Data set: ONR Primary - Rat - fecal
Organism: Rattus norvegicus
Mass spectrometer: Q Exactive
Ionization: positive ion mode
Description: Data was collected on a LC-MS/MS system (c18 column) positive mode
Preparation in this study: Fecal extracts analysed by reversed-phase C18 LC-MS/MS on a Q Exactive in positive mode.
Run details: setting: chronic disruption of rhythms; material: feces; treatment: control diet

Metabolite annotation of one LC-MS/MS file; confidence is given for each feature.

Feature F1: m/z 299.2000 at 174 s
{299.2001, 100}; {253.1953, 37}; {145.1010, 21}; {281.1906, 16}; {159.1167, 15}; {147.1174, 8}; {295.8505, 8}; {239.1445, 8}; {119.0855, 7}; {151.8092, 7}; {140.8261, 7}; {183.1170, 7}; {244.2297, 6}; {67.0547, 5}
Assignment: Composition C20H27O2+; not identified further.

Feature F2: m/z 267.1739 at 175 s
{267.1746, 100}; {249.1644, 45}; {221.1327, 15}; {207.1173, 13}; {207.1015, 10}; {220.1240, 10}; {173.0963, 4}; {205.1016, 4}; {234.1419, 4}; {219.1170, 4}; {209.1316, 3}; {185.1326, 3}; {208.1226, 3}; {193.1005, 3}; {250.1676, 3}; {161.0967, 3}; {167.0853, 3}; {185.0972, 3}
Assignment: Composition C19H23O+; not identified further.

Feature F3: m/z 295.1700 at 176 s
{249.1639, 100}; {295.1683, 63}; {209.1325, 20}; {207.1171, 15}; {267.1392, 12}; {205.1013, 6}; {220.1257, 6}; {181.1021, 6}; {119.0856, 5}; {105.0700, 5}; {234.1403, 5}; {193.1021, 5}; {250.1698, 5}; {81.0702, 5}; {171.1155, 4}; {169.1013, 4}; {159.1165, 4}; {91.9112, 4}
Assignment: Composition C20H23O2+; not identified further.

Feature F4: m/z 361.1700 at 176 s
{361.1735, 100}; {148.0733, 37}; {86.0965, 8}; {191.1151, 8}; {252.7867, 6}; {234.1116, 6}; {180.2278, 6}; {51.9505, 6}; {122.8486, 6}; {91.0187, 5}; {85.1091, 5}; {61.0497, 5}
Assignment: Not annotated.

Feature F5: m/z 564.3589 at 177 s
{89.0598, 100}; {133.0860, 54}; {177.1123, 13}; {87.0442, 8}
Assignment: Level 2: dodecaethylene glycol | C24H50O13 | [M+NH4]+ | OCCOCCOCCOCCOCCOCCOCCOCCOCCOCCOCCOCCO. Class: Organooxygen compounds.

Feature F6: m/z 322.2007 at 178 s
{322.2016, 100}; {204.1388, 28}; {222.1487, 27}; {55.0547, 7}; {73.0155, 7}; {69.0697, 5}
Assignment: Ion formula probably C18H28NO4+.

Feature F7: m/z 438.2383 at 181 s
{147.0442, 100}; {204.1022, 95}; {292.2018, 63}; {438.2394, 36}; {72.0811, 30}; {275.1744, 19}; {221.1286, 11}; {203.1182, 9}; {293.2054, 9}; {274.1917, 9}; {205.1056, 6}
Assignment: C25H31N3O4, [M+H]+: Dicoumaroyl Spermidine or an isomer (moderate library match). O=C(C=Cc1ccc(O)cc1)NCCCCNCCCNC(=O)C=Cc1ccc(O)cc1. Compound class: Benzene and substituted derivatives.

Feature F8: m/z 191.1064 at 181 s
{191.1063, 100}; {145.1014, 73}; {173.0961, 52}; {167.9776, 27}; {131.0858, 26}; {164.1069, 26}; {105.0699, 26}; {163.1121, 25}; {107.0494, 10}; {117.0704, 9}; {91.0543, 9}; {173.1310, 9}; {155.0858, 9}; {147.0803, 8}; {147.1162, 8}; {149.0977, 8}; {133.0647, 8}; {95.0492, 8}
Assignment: Composition C12H15O2+; not identified further.

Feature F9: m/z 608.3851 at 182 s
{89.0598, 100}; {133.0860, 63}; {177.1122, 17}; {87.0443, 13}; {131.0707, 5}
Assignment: Best structure, with high confidence: HO-PEG13-OH, OCCOCCOCCOCCOCCOCCOCCOCCOCCOCCOCCOCCOCCO (C26H54O14, [M+NH4]+). Likely class: Organooxygen compounds.
Candidates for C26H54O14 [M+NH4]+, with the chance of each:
  HO-PEG13-OH, OCCOCCOCCOCCOCCOCCOCCOCCOCCOCCOCCOCCOCCO, p=0.97
  something else, p=0.03

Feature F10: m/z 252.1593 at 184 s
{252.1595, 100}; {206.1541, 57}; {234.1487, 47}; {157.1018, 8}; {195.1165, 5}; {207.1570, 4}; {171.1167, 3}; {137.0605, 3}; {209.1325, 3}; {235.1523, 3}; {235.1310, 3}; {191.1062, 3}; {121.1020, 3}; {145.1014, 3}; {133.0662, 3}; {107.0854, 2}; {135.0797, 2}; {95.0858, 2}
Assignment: Likely formula C14H21NO3 ([M+H]+, ion C14H22NO3+).
Candidates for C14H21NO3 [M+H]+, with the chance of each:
  CC(C)CC(NCCc1ccc(O)cc1)C(=O)O, p=0.10
  8-(5-hydroxy-6-methyl-2-pyridinyl)octanoic acid, Cc1nc(CCCCCCCC(=O)O)ccc1O, p=0.06
  2-[(2-hydroxy-2-phenylethyl)amino]-4-methylpentanoic acid, CC(C)CC(NCC(O)c1ccccc1)C(=O)O, p=0.05
  something else, p=0.79

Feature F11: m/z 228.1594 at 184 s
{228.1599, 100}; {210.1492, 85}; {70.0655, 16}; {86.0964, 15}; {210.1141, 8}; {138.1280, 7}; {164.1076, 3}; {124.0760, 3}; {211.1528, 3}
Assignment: Composition C12H22NO3+; not identified further.

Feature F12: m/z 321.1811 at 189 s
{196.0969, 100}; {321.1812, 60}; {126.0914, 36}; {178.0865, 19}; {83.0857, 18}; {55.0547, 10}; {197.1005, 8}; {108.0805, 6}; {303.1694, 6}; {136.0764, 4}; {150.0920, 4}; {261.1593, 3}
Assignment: Ion formula probably C17H25N2O4+.

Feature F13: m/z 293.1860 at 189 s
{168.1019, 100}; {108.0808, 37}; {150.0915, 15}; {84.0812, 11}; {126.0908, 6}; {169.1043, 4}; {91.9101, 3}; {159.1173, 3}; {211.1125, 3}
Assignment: Composition C16H25N2O3+; not identified further.

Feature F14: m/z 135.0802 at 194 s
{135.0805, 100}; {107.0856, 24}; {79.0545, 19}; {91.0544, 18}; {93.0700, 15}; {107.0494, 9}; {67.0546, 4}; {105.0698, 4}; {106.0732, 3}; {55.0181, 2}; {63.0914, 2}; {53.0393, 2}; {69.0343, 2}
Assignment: Composition C9H11O+; not identified further.

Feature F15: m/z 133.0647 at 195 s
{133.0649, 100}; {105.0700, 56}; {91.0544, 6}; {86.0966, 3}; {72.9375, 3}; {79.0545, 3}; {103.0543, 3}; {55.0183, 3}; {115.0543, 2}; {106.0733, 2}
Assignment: Composition C9H9O+; not identified further.

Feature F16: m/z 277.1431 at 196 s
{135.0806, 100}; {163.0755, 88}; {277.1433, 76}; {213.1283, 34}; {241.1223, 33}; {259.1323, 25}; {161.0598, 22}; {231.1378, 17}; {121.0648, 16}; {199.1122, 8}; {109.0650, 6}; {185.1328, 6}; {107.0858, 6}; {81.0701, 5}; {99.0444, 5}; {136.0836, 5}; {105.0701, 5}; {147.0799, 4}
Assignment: Composition C16H21O4+; not identified further.

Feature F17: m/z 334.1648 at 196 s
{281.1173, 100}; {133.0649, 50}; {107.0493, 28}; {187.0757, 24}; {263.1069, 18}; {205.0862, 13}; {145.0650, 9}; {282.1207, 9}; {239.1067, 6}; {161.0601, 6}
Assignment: Composition C18H24NO5+; not identified further.

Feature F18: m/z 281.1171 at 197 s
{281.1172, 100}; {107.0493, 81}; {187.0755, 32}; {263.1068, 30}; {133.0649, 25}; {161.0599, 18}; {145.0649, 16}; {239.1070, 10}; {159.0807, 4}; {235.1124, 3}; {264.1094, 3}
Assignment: Composition C18H17O3+; not identified further.

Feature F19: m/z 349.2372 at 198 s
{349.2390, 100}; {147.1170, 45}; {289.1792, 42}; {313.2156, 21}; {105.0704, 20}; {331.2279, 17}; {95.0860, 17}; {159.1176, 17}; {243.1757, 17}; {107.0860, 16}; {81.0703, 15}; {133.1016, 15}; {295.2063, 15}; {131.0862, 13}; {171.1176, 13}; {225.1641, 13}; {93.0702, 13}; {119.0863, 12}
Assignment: Composition C21H33O4+; not identified further.

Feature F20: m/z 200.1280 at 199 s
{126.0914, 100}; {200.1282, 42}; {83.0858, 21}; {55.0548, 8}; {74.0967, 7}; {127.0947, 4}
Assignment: Composition C10H18NO3+; not identified further.

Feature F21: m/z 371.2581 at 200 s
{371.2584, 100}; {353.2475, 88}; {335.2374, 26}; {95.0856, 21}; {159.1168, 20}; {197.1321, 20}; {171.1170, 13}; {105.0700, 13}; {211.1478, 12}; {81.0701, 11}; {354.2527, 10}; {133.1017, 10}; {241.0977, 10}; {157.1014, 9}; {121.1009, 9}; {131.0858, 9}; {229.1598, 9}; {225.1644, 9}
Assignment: Likely formula C24H38O5 ([M+H-2H2O]+, ion C24H35O3+). Likely class: Steroids and steroid derivatives.
Candidates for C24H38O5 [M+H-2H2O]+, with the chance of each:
  CC(CCC(=O)O)C1CCC2C3C(=CC(O)C12C)C1(C)CCC(O)CC1CC3O, p=0.12
  CC(CCC(=O)O)C1CCC2C3C(=O)C(O)C4CC(O)CCC4(C)C3CCC12C, p=0.10
  CC(CCC(=O)O)C1CCC2C3C(O)C=C4CC(O)CCC4(C)C3C(O)CC12C, p=0.03
  something else, p=0.75

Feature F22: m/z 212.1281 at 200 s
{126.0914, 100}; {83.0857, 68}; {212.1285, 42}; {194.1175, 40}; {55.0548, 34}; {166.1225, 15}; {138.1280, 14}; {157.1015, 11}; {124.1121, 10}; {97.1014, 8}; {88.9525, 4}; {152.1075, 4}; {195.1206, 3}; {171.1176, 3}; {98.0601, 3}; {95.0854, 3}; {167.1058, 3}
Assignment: Composition C11H18NO3+; not identified further.

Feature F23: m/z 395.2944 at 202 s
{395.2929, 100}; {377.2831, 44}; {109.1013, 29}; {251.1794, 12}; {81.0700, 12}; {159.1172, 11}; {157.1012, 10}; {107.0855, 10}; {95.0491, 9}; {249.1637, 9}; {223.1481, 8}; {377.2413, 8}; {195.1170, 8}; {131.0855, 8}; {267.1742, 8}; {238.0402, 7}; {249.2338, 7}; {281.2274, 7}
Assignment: Composition C27H39O2+; not identified further. Likely class: Steroids and steroid derivatives.

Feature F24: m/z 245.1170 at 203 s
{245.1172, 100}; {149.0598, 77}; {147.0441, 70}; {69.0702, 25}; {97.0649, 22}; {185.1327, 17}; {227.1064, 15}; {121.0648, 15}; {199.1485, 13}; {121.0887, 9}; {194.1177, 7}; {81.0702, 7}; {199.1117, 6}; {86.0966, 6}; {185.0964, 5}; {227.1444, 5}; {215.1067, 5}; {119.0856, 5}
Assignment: Composition C15H17O3+; not identified further.

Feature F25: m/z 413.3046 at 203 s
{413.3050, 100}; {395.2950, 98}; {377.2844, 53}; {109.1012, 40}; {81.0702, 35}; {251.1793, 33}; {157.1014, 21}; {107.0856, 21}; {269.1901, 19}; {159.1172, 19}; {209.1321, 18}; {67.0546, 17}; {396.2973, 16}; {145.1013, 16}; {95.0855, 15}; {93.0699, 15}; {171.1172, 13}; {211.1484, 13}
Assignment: Level 3: related to the [M+H-2H2O]+ ion of Anhydroscymnol, CC(CCC1OCC1CO)C1CCC2C3C(O)CC4CC(O)CCC4(C)C3CC(O)C12C, with -H2 (-2.0157 Da). That gives C27H41O3+. The link is tentative.

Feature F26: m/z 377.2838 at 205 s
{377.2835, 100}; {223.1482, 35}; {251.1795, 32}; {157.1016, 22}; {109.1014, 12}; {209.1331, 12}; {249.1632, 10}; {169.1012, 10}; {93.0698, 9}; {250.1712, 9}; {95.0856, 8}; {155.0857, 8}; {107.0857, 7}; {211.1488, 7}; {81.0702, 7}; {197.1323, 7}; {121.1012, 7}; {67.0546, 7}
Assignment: Composition C27H37O+; not identified further. Likely class: Steroids and steroid derivatives.
Candidates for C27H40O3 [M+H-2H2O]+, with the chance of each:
  Calcipotriol, C=C1C(=CC=C2CCCC3(C)C2CCC3C(C)C=CC(O)C2CC2)CC(O)CC1O, p=0.37
  CC(C=CC(O)C1CC1)C1CCC2C3=CC=C4CC(O)CC(O)C4(C)C3CCC21C, p=0.16
  something else, p=0.47

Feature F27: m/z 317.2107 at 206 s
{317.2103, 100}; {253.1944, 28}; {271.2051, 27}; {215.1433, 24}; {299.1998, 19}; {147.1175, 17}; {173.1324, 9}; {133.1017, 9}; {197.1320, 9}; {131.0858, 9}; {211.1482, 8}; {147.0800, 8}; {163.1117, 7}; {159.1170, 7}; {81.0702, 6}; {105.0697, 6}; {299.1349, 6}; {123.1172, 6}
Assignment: Composition C20H29O3+; not identified further.

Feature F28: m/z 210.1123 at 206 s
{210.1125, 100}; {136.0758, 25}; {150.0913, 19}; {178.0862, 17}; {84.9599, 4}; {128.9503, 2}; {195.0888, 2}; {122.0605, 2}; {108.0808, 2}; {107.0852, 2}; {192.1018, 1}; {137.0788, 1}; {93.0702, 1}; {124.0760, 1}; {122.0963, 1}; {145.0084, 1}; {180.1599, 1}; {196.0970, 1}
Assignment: Likely formula C11H15NO3 ([M+H]+, ion C11H16NO3+).

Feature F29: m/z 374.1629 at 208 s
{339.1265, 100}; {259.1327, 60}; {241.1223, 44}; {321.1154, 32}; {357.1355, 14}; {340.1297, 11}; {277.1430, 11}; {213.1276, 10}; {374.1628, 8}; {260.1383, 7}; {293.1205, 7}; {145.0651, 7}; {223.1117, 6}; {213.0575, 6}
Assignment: Composition C17H28NO6S+; not identified further.
